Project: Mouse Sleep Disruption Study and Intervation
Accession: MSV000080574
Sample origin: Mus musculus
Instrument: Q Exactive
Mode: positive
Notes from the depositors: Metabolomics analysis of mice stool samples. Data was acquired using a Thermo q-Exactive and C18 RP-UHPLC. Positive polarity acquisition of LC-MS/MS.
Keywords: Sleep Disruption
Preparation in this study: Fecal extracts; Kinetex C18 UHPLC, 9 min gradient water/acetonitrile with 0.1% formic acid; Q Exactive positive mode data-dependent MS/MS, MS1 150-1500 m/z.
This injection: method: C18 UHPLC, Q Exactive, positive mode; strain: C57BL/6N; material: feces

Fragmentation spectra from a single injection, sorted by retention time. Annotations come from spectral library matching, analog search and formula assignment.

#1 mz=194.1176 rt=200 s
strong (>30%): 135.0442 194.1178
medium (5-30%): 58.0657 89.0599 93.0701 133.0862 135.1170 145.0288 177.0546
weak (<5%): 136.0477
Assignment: Composition C11H16NO2+; not identified further. Confidence 1.00.
Chance of each structure for C11H16NO2 [M]+: (4-carboxyphenyl)methyl-trimethylazanium, C[N+](C)(C)Cc1ccc(C(=O)O)cc1, p=0.15 | other, p=0.85
Peak assignments: 58.0657: C3H8N+ | 93.0701: C7H9+ | 135.0442: C8H7O2+ (C3H9N lost) | 135.1170: C10H15+ (CHNO2 lost) | 194.1178: C11H16NO2+ (precursor)

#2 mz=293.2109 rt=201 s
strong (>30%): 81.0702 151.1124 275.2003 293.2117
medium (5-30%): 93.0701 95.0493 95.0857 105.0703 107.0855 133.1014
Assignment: Composition C18H29O3+; not identified further. Class: Fatty Acyls. Confidence 1.00.
Peak assignments: 81.0702: C6H9+ | 93.0701: C7H9+ | 95.0493: C6H7O+ | 95.0857: C7H11+ | 105.0703: C8H9+ | 107.0855: C8H11+ | 133.1014: C10H13+ | 151.1124: C10H15O+ | 275.2003: C18H27O2+ (H2O lost) | 293.2117: C18H29O3+ (precursor)

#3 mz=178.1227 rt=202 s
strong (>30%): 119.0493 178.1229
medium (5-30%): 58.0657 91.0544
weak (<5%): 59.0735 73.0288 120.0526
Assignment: Composition C11H16NO+; not identified further. Confidence 1.00.
Chance of each structure for C11H16NO [M]+: (3-formylphenyl)methyl-trimethylazanium, C[N+](C)(C)Cc1cccc(C=O)c1, p=0.18 | (2-formylphenyl)methyl-trimethylazanium, C[N+](C)(C)Cc1ccccc1C=O, p=0.18 | trimethyl(phenacyl)azanium, C[N+](C)(C)CC(=O)c1ccccc1, p=0.16 | (4-formylphenyl)methyl-trimethylazanium, C[N+](C)(C)Cc1ccc(C=O)cc1, p=0.04 | other, p=0.44
Peak assignments: 58.0657: C3H8N+ | 91.0544: C7H7+ (C4H9NO lost) | 119.0493: C8H7O+ (C3H9N lost) | 178.1229: C11H16NO+ (precursor)

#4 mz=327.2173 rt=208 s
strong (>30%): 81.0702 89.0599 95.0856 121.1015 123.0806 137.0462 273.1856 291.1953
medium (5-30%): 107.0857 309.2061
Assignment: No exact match. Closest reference: FA 18:2;O3 ([M+H-2H2O]+ 293.2111), shifted by +34.0055 (+H2O2). That gives C18H31O5+. The formula is firmer than the structure.
Peak assignments: 81.0702: C6H9+ | 95.0856: C7H11+ | 107.0857: C8H11+ | 121.1015: C9H13+ | 123.0806: C8H11O+ | 273.1856: C18H25O2+ (3 H2O lost) | 291.1953: C18H27O3+ (2 H2O lost) | 309.2061: C18H29O4+ (H2O lost)

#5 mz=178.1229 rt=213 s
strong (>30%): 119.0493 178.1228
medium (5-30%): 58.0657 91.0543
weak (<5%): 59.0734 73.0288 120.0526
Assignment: Composition C11H16NO+; not identified further. Confidence 1.00.
Chance of each structure for C11H16NO [M]+: (3-formylphenyl)methyl-trimethylazanium, C[N+](C)(C)Cc1cccc(C=O)c1, p=0.34 | (2-formylphenyl)methyl-trimethylazanium, C[N+](C)(C)Cc1ccccc1C=O, p=0.27 | trimethyl(phenacyl)azanium, C[N+](C)(C)CC(=O)c1ccccc1, p=0.16 | (4-formylphenyl)methyl-trimethylazanium, C[N+](C)(C)Cc1ccc(C=O)cc1, p=0.04 | other, p=0.19
Peak assignments: 58.0657: C3H8N+ | 91.0543: C7H7+ (C4H9NO lost) | 119.0493: C8H7O+ (C3H9N lost) | 178.1228: C11H16NO+ (precursor)

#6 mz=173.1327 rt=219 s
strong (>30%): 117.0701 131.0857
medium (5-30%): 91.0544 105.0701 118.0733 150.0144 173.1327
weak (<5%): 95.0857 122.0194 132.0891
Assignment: Composition C13H17+; not identified further. Confidence 0.99.
Peak assignments: 91.0544: C7H7+ (C6H10 lost) | 105.0701: C8H9+ (C5H8 lost) | 117.0701: C9H9+ (C4H8 lost) | 131.0857: C10H11+ (C3H6 lost) | 173.1327: C13H17+ (precursor)

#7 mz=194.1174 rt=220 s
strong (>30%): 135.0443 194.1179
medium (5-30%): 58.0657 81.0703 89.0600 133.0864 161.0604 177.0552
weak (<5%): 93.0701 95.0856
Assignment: Composition C11H16NO2+; not identified further. Confidence 1.00.
Chance of each structure for C11H16NO2 [M]+: (4-carboxyphenyl)methyl-trimethylazanium, C[N+](C)(C)Cc1ccc(C(=O)O)cc1, p=0.15 | other, p=0.85
Peak assignments: 58.0657: C3H8N+ | 81.0703: C6H9+ | 93.0701: C7H9+ | 95.0856: C7H11+ (C4H5NO2 lost) | 135.0443: C8H7O2+ (C3H9N lost) | 194.1179: C11H16NO2+ (precursor)

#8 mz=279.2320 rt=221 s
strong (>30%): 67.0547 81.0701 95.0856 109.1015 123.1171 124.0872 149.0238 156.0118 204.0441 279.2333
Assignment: Composition C18H31O2+; not identified further. Confidence 1.00.
Peak assignments: 67.0547: C5H7+ | 81.0701: C6H9+ | 95.0856: C7H11+ | 109.1015: C8H13+ | 123.1171: C9H15+ | 279.2333: C18H31O2+ (precursor)

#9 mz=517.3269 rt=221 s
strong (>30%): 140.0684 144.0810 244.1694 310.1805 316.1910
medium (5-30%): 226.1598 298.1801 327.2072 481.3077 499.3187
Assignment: Ion C29H45N2O6+; neutral C29H44N2O6, RDBE 9; structure open.
Peak assignments: 144.0810: C10H10N+ | 226.1598: C16H20N+ | 244.1694: C16H22NO+ | 298.1801: C19H24NO2+ | 310.1805: C20H24NO2+ | 316.1910: C19H26NO3+ | 327.2072: C20H27N2O2+ | 481.3077: C29H41N2O4+ (2 H2O lost) | 499.3187: C29H43N2O5+ (H2O lost)

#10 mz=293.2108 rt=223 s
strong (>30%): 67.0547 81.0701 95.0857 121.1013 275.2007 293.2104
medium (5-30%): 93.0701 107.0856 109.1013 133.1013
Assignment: Composition C18H29O3+; not identified further. Confidence 1.00.
Peak assignments: 67.0547: C5H7+ | 81.0701: C6H9+ | 93.0701: C7H9+ | 95.0857: C7H11+ | 107.0856: C8H11+ | 109.1013: C8H13+ | 121.1013: C9H13+ | 133.1013: C10H13+ | 275.2007: C18H27O2+ (H2O lost) | 293.2104: C18H29O3+ (precursor)

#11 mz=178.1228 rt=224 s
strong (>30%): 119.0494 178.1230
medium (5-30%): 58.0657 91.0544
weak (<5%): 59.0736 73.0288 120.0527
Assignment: Composition C11H16NO+; not identified further. Confidence 1.00.
Chance of each structure for C11H16NO [M]+: (3-formylphenyl)methyl-trimethylazanium, C[N+](C)(C)Cc1cccc(C=O)c1, p=0.34 | (2-formylphenyl)methyl-trimethylazanium, C[N+](C)(C)Cc1ccccc1C=O, p=0.27 | trimethyl(phenacyl)azanium, C[N+](C)(C)CC(=O)c1ccccc1, p=0.16 | (4-formylphenyl)methyl-trimethylazanium, C[N+](C)(C)Cc1ccc(C=O)cc1, p=0.04 | other, p=0.19
Peak assignments: 58.0657: C3H8N+ | 91.0544: C7H7+ (C4H9NO lost) | 119.0494: C8H7O+ (C3H9N lost) | 178.1230: C11H16NO+ (precursor)

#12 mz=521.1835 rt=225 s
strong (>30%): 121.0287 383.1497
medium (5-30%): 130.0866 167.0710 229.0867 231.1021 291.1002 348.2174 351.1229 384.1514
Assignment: Composition C29H29O9+; not identified further. Confidence 0.93.
Peak assignments: 121.0287: C7H5O2+ | 167.0710: C9H11O3+ | 229.0867: C14H13O3+ | 231.1021: C14H15O3+ | 351.1229: C21H19O5+ | 383.1497: C22H23O6+

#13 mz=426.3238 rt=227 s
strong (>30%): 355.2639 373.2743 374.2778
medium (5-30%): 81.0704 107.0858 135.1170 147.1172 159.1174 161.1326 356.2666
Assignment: [M+NH4]+ of C24H40O5: cholic acid, CC(CCC(=O)O)C1CCC2C3C(O)CC4CC(O)CCC4(C)C3CC(O)C12C, or an isomer much like it. Class: Steroids and steroid derivatives. Confidence 0.98.
Chance of each structure for C24H40O5 [M+NH4]+: cholic acid, CC(CCC(=O)O)C1CCC2C3C(O)CC4CC(O)CCC4(C)C3CC(O)C12C, p=0.45 | Muricholic acid, CC(CCC(=O)O)C1CCC2C3C(O)C(O)C4CC(O)CCC4(C)C3CCC12C, p=0.10 | CC(CCC(=O)O)C1C(O)CC2C3C(O)CC4CCCCC4(C)C3CC(O)C21C, p=0.07 | CC(CCC(=O)O)C1CC(O)C2C3CCC4CC(O)CCC4(C)C3C(O)CC12C, p=0.05 | 1,3,12-Trihydroxycholan-24-oic acid, CC(CCC(=O)O)C1CCC2C3CCC4CC(O)CC(O)C4(C)C3CC(O)C12C, p=0.04 | other, p=0.29
Peak assignments: 81.0704: C6H9+ | 107.0858: C8H11+ | 135.1170: C10H15+ | 147.1172: C11H15+ | 159.1174: C12H15+ | 161.1326: C12H17+ | 355.2639: C24H35O2+ (H9NO3 lost) | 373.2743: C24H37O3+ (2 H2O + NH3 lost)

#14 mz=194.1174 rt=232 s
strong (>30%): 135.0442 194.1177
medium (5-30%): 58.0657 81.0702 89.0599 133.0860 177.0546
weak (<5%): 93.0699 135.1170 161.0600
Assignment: Composition C11H16NO2+; not identified further. Confidence 1.00.
Chance of each structure for C11H16NO2 [M]+: (4-carboxyphenyl)methyl-trimethylazanium, C[N+](C)(C)Cc1ccc(C(=O)O)cc1, p=0.15 | other, p=0.85
Peak assignments: 58.0657: C3H8N+ | 81.0702: C6H9+ | 93.0699: C7H9+ | 135.0442: C8H7O2+ (C3H9N lost) | 135.1170: C10H15+ (CHNO2 lost) | 194.1177: C11H16NO2+ (precursor)

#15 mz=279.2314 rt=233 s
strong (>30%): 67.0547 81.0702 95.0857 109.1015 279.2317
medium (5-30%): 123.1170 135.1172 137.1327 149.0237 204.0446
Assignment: Composition C18H31O2+; not identified further. Confidence 1.00.
Peak assignments: 67.0547: C5H7+ | 81.0702: C6H9+ | 95.0857: C7H11+ | 109.1015: C8H13+ | 123.1170: C9H15+ | 135.1172: C10H15+ | 137.1327: C10H17+ | 279.2317: C18H31O2+ (precursor)

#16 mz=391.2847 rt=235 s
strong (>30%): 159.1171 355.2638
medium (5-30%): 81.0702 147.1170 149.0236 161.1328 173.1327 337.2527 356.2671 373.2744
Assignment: Ion C24H39O4+, likely [M+H]+ of C24H38O4; structure open. Class: Steroids and steroid derivatives. Confidence 0.81.
Chance of each structure for C24H38O4 [M+H]+: 3beta,6beta-Dihydroxychol-4-en-24-oic Acid, CC(CCC(=O)O)C1CCC2C3CC(O)C4=CC(O)CCC4(C)C3CCC12C, p=0.06 | 3beta,7beta-Dihydroxychol-5-en-24-oic Acid, CC(CCC(=O)O)C1CCC2C3C(O)C=C4CC(O)CCC4(C)C3CCC12C, p=0.06 | other, p=0.88
Peak assignments: 81.0702: C6H9+ | 147.1170: C11H15+ | 149.0236: C8H5O3+ | 159.1171: C12H15+ | 161.1328: C12H17+ | 173.1327: C13H17+ | 337.2527: C24H33O+ (3 H2O lost) | 355.2638: C24H35O2+ (2 H2O lost) | 373.2744: C24H37O3+ (H2O lost)

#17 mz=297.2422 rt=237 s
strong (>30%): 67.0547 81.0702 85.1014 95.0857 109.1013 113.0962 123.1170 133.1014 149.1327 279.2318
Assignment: Composition C18H33O3+; not identified further. Confidence 1.00.
Peak assignments: 67.0547: C5H7+ | 81.0702: C6H9+ | 85.1014: C6H13+ | 95.0857: C7H11+ | 109.1013: C8H13+ | 113.0962: C7H13O+ | 123.1170: C9H15+ | 133.1014: C10H13+ | 149.1327: C11H17+ | 279.2318: C18H31O2+ (H2O lost)

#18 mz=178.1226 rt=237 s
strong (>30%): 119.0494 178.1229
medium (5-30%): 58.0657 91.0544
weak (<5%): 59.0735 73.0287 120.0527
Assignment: Composition C11H16NO+; not identified further. Class: Benzene and substituted derivatives. Confidence 1.00.
Chance of each structure for C11H16NO [M]+: (3-formylphenyl)methyl-trimethylazanium, C[N+](C)(C)Cc1cccc(C=O)c1, p=0.34 | (2-formylphenyl)methyl-trimethylazanium, C[N+](C)(C)Cc1ccccc1C=O, p=0.27 | trimethyl(phenacyl)azanium, C[N+](C)(C)CC(=O)c1ccccc1, p=0.16 | (4-formylphenyl)methyl-trimethylazanium, C[N+](C)(C)Cc1ccc(C=O)cc1, p=0.04 | other, p=0.19
Peak assignments: 58.0657: C3H8N+ | 91.0544: C7H7+ (C4H9NO lost) | 119.0494: C8H7O+ (C3H9N lost) | 178.1229: C11H16NO+ (precursor)

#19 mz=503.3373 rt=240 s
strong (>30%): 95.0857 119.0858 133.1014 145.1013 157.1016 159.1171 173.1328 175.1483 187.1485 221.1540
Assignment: Level 3: C30H46O6 | [M+H]+ | ilexgeninA or isomer | C(=O)(O)C1(C)C(O)CCC2(C)C1CCC1(C)C2CC=C2C3C(C(=O)O)(CCC(C)C3(C)O)CCC21C.
Peak assignments: 95.0857: C7H11+ | 119.0858: C9H11+ | 133.1014: C10H13+ | 145.1013: C11H13+ | 157.1016: C12H13+ | 159.1171: C12H15+ | 173.1328: C13H17+ | 175.1483: C13H19+ | 187.1485: C14H19+ | 221.1540: C14H21O2+

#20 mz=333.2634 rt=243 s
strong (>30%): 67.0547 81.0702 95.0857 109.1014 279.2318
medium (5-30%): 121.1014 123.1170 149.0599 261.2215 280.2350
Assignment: Ion C18H37O5+, likely [M+H]+ of C18H36O5; structure open. Class: Fatty Acyls. Confidence 0.98.
Chance of each structure for C18H36O5 [M+H]+: CCCCCC(O)C(O)CC(O)CCCCCCCCC(=O)O (in silico), p=0.05 | 9,10,13-trihydroxystearic acid, CCCCCC(O)CCC(O)C(O)CCCCCCCC(=O)O, p=0.04 | 9,12,13-trihydroxyoctadecanoic acid, CCCCCC(O)C(O)CCC(O)CCCCCCCC(=O)O (in silico), p=0.03 | other, p=0.88
Peak assignments: 67.0547: C5H7+ | 81.0702: C6H9+ | 95.0857: C7H11+ | 109.1014: C8H13+ | 121.1014: C9H13+ | 123.1170: C9H15+ | 261.2215: C18H29O+ (H8O4 lost) | 279.2318: C18H31O2+ (3 H2O lost)

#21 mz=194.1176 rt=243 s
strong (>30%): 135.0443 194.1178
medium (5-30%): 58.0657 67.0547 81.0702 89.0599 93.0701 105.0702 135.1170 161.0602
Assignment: Composition C11H16NO2+; not identified further. Confidence 1.00.
Chance of each structure for C11H16NO2 [M]+: (4-carboxyphenyl)methyl-trimethylazanium, C[N+](C)(C)Cc1ccc(C(=O)O)cc1, p=0.15 | other, p=0.85
Peak assignments: 58.0657: C3H8N+ | 67.0547: C5H7+ | 81.0702: C6H9+ | 93.0701: C7H9+ | 105.0702: C8H9+ (C3H7NO2 lost) | 135.0443: C8H7O2+ (C3H9N lost) | 135.1170: C10H15+ (CHNO2 lost) | 194.1178: C11H16NO2+ (precursor)

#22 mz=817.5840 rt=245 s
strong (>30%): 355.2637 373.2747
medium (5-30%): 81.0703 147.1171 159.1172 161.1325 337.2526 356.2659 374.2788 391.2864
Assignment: Composition C48H81O10+; not identified further. Class: Steroids and steroid derivatives. Confidence 1.00.
Chance of each structure for C24H40O5 [2M+H]+: cholic acid, CC(CCC(=O)O)C1CCC2C3C(O)CC4CC(O)CCC4(C)C3CC(O)C12C, p=0.30 | other, p=0.70
Peak assignments: 81.0703: C6H9+ | 147.1171: C11H15+ | 159.1172: C12H15+ | 161.1325: C12H17+ | 337.2526: C24H33O+ | 355.2637: C24H35O2+ | 373.2747: C24H37O3+ | 391.2864: C24H39O4+

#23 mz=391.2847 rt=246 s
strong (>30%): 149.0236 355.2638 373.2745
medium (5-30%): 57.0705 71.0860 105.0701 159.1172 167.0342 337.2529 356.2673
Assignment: Composition C24H39O4+; not identified further. Confidence 1.00.
Peak assignments: 57.0705: C4H9+ | 71.0860: C5H11+ | 105.0701: C8H9+ | 149.0236: C8H5O3+ | 159.1172: C12H15+ | 167.0342: C8H7O4+ | 337.2529: C24H33O+ (3 H2O lost) | 355.2638: C24H35O2+ (2 H2O lost) | 373.2745: C24H37O3+ (H2O lost)

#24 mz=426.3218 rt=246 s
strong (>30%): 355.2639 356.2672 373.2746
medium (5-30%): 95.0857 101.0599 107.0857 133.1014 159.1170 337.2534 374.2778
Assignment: [M+NH4]+ of cholic acid (C24H40O5); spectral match. CC(CCC(=O)O)C1CCC2C3C(O)CC4CC(O)CCC4(C)C3CC(O)C12C.
Peak assignments: 95.0857: C7H11+ | 101.0599: C5H9O2+ | 107.0857: C8H11+ | 133.1014: C10H13+ | 159.1170: C12H15+ | 337.2534: C24H33O+ (H11NO4 lost) | 355.2639: C24H35O2+ (H9NO3 lost) | 373.2746: C24H37O3+ (2 H2O + NH3 lost)

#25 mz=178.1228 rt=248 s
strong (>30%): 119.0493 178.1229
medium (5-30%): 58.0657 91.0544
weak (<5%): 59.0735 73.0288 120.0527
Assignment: Composition C11H16NO+; not identified further. Confidence 1.00.
Chance of each structure for C11H16NO [M]+: (3-formylphenyl)methyl-trimethylazanium, C[N+](C)(C)Cc1cccc(C=O)c1, p=0.34 | (2-formylphenyl)methyl-trimethylazanium, C[N+](C)(C)Cc1ccccc1C=O, p=0.27 | trimethyl(phenacyl)azanium, C[N+](C)(C)CC(=O)c1ccccc1, p=0.16 | (4-formylphenyl)methyl-trimethylazanium, C[N+](C)(C)Cc1ccc(C=O)cc1, p=0.04 | other, p=0.19
Peak assignments: 58.0657: C3H8N+ | 91.0544: C7H7+ (C4H9NO lost) | 119.0493: C8H7O+ (C3H9N lost) | 178.1229: C11H16NO+ (precursor)

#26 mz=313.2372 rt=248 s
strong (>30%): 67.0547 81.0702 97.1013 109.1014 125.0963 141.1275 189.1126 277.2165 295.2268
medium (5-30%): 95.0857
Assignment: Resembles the [M+H]+ spectrum of FA 18:2;O (m/z 297.2424); the precursor differs by +O. Likely C18H32O4, observed as [M+H]+. The scaffold is a hypothesis.
Peak assignments: 67.0547: C5H7+ | 81.0702: C6H9+ | 95.0857: C7H11+ | 97.1013: C7H13+ | 109.1014: C8H13+ | 125.0963: C8H13O+ | 189.1126: C9H17O4+ | 277.2165: C18H29O2+ (2 H2O lost) | 295.2268: C18H31O3+ (H2O lost)

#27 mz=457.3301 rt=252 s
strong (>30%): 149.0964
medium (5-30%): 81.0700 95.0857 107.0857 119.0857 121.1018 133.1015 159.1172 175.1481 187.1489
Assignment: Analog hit: a known compound | CC1(C(=O)O)CCC2(C)CCC3(C)C(=C2C1)CC(=O)C1C2(C)CCC(=O)C(C)(C)C2CCC13C | [M+H]+ | delta -12.0000 | -C. That gives C29H44O4 ([M+H]+). The link is tentative.
Peak assignments: 81.0700: C6H9+ | 95.0857: C7H11+ | 107.0857: C8H11+ | 119.0857: C9H11+ | 121.1018: C9H13+ | 133.1015: C10H13+ | 149.0964: C10H13O+ | 159.1172: C12H15+ | 175.1481: C13H19+ | 187.1489: C14H19+

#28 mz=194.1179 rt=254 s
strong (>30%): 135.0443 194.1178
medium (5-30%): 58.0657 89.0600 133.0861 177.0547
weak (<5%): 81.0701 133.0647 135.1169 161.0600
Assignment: Composition C11H16NO2+; not identified further. Confidence 1.00.
Chance of each structure for C11H16NO2 [M]+: (4-carboxyphenyl)methyl-trimethylazanium, C[N+](C)(C)Cc1ccc(C(=O)O)cc1, p=0.15 | other, p=0.85
Peak assignments: 58.0657: C3H8N+ | 81.0701: C6H9+ | 133.0647: C9H9O+ (C2H7NO lost) | 135.0443: C8H7O2+ (C3H9N lost) | 135.1169: C10H15+ (CHNO2 lost) | 194.1178: C11H16NO2+ (precursor)

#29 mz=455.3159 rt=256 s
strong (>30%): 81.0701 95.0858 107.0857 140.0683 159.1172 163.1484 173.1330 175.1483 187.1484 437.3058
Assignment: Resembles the [M+H-H2O]+ spectrum of Asiatic Acid (CC1CCC2(C(=O)O)CCC3(C)C(=CCC4C5(C)CC(O)C(O)C(C)(CO)C5CCC43C)C2C1C, m/z 471.3469); the precursor differs by -CH4. That gives C29H43O4+. The formula is firmer than the structure.
Peak assignments: 81.0701: C6H9+ | 95.0858: C7H11+ | 107.0857: C8H11+ | 159.1172: C12H15+ | 163.1484: C12H19+ | 173.1330: C13H17+ | 175.1483: C13H19+ | 187.1484: C14H19+ | 437.3058: C29H41O3+ (H2O lost)

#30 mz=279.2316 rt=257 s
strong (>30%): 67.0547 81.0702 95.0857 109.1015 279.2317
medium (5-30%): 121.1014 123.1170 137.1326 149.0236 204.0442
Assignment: Composition C18H31O2+; not identified further. Confidence 1.00.
Peak assignments: 67.0547: C5H7+ | 81.0702: C6H9+ | 95.0857: C7H11+ | 109.1015: C8H13+ | 121.1014: C9H13+ | 123.1170: C9H15+ | 137.1326: C10H17+ | 279.2317: C18H31O2+ (precursor)

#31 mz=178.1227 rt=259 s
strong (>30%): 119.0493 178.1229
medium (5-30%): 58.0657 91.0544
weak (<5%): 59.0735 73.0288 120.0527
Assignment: Composition C11H16NO+; not identified further. Class: Benzene and substituted derivatives. Confidence 1.00.
Chance of each structure for C11H16NO [M]+: (3-formylphenyl)methyl-trimethylazanium, C[N+](C)(C)Cc1cccc(C=O)c1, p=0.34 | (2-formylphenyl)methyl-trimethylazanium, C[N+](C)(C)Cc1ccccc1C=O, p=0.27 | trimethyl(phenacyl)azanium, C[N+](C)(C)CC(=O)c1ccccc1, p=0.16 | (4-formylphenyl)methyl-trimethylazanium, C[N+](C)(C)Cc1ccc(C=O)cc1, p=0.04 | other, p=0.19
Peak assignments: 58.0657: C3H8N+ | 91.0544: C7H7+ (C4H9NO lost) | 119.0493: C8H7O+ (C3H9N lost) | 178.1229: C11H16NO+ (precursor)

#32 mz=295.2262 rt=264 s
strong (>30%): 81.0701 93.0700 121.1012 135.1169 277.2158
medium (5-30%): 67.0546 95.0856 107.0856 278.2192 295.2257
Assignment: Composition C18H31O3+; not identified further. Confidence 1.00.
Peak assignments: 67.0546: C5H7+ | 81.0701: C6H9+ | 93.0700: C7H9+ | 95.0856: C7H11+ | 107.0856: C8H11+ | 121.1012: C9H13+ | 135.1169: C10H15+ | 277.2158: C18H29O2+ (H2O lost) | 295.2257: C18H31O3+ (precursor)

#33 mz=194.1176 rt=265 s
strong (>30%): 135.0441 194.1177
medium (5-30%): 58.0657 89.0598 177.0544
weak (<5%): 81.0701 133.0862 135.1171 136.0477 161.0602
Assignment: Composition C11H16NO2+; not identified further. Confidence 1.00.
Chance of each structure for C11H16NO2 [M]+: (4-carboxyphenyl)methyl-trimethylazanium, C[N+](C)(C)Cc1ccc(C(=O)O)cc1, p=0.15 | other, p=0.85
Peak assignments: 58.0657: C3H8N+ | 81.0701: C6H9+ | 135.0441: C8H7O2+ (C3H9N lost) | 135.1171: C10H15+ (CHNO2 lost) | 194.1177: C11H16NO2+ (precursor)

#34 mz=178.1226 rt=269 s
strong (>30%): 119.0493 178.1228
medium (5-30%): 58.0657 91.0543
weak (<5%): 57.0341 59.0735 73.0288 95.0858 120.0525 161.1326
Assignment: Composition C11H16NO+; not identified further. Confidence 1.00.
Chance of each structure for C11H16NO [M]+: (3-formylphenyl)methyl-trimethylazanium, C[N+](C)(C)Cc1cccc(C=O)c1, p=0.34 | (2-formylphenyl)methyl-trimethylazanium, C[N+](C)(C)Cc1ccccc1C=O, p=0.27 | trimethyl(phenacyl)azanium, C[N+](C)(C)CC(=O)c1ccccc1, p=0.16 | (4-formylphenyl)methyl-trimethylazanium, C[N+](C)(C)Cc1ccc(C=O)cc1, p=0.04 | other, p=0.19
Peak assignments: 58.0657: C3H8N+ | 91.0543: C7H7+ (C4H9NO lost) | 119.0493: C8H7O+ (C3H9N lost) | 178.1228: C11H16NO+ (precursor)

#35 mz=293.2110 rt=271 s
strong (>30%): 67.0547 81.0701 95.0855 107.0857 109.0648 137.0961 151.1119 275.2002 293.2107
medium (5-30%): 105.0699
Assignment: Composition C18H29O3+; not identified further. Confidence 1.00.
Peak assignments: 67.0547: C5H7+ | 81.0701: C6H9+ | 95.0855: C7H11+ | 105.0699: C8H9+ | 107.0857: C8H11+ | 109.0648: C7H9O+ | 137.0961: C9H13O+ | 151.1119: C10H15O+ | 275.2002: C18H27O2+ (H2O lost) | 293.2107: C18H29O3+ (precursor)

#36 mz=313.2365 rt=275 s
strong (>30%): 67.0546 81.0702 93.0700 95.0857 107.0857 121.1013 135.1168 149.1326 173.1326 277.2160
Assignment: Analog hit: FA 18:2;O | [M+H]+ | delta +15.9949 | +O. Likely C18H32O4, observed as [M+H]+. Probably an extra oxygen (hydroxylated or oxidized form); the site is not known. The link is tentative.
Peak assignments: 67.0546: C5H7+ | 81.0702: C6H9+ | 93.0700: C7H9+ | 95.0857: C7H11+ | 107.0857: C8H11+ | 121.1013: C9H13+ | 135.1168: C10H15+ | 149.1326: C11H17+ | 277.2160: C18H29O2+ (2 H2O lost)

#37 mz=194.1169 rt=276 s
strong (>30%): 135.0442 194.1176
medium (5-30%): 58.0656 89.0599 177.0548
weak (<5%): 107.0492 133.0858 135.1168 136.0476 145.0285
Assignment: Composition C11H16NO2+; not identified further. Confidence 1.00.
Chance of each structure for C11H16NO2 [M]+: (4-carboxyphenyl)methyl-trimethylazanium, C[N+](C)(C)Cc1ccc(C(=O)O)cc1, p=0.15 | other, p=0.85
Peak assignments: 58.0656: C3H8N+ | 107.0492: C7H7O+ (C4H9NO lost) | 135.0442: C8H7O2+ (C3H9N lost) | 135.1168: C10H15+ (CHNO2 lost) | 194.1176: C11H16NO2+ (precursor)

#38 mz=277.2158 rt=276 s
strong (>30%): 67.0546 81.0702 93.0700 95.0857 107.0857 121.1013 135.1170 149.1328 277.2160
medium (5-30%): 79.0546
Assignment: Composition C18H29O2+; not identified further. Class: Fatty Acyls. Confidence 1.00.
Peak assignments: 67.0546: C5H7+ | 79.0546: C6H7+ | 81.0702: C6H9+ | 93.0700: C7H9+ | 95.0857: C7H11+ | 107.0857: C8H11+ | 121.1013: C9H13+ | 135.1170: C10H15+ | 149.1328: C11H17+ | 277.2160: C18H29O2+ (precursor)
